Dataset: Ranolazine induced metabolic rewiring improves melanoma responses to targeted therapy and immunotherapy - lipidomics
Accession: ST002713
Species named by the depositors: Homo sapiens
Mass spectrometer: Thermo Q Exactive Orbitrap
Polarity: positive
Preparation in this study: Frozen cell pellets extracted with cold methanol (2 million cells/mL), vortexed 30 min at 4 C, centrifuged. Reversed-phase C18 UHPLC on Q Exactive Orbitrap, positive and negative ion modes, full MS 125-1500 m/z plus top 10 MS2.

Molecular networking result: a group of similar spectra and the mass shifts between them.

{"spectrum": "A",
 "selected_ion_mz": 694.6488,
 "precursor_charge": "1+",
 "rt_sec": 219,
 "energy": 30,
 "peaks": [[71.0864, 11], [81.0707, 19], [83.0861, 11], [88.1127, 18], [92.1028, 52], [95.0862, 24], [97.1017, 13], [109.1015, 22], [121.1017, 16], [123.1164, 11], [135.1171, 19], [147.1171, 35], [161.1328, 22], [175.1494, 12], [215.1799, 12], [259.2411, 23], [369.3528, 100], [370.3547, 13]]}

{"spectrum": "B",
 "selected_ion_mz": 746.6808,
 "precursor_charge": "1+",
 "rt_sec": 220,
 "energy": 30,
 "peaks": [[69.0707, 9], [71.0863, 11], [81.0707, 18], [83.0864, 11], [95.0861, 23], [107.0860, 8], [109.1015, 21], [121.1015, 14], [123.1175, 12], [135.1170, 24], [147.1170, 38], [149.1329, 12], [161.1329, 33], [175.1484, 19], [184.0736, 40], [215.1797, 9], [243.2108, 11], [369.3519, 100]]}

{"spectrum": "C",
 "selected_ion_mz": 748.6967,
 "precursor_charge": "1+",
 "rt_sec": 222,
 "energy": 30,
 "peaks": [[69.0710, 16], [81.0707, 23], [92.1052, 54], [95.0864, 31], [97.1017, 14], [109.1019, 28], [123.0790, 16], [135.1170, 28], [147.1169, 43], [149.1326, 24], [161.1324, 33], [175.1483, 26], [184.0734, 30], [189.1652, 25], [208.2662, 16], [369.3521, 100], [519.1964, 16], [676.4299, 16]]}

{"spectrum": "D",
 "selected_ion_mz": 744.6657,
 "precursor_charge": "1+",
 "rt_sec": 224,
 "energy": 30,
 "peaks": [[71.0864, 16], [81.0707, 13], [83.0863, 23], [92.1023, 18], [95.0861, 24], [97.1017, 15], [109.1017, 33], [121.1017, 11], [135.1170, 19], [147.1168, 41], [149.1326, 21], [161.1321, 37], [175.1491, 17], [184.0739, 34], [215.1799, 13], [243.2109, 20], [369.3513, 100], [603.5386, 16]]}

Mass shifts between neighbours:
B vs D: delta m/z 2.0152, +H2
C vs B: delta m/z 2.0159, +H2
D vs A: delta m/z 50.0169, +C4H2

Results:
B: Fragments are those of a cholesteryl ester. Mass fits CE 24:4, C51H84O2, as [M+NH4]+. The chain is known only by its carbons and double bonds.
D: [M+NH4]+ of CE 24:5, C51H82O2 (rule-based lipid annotation).
C: CE 24:3, C51H86O2, [M+NH4]+; cholesteryl ester by its class-specific fragments.
A: Ion formula C47H84NO2+; adduct and structure open. Likely class: Steroids and steroid derivatives.
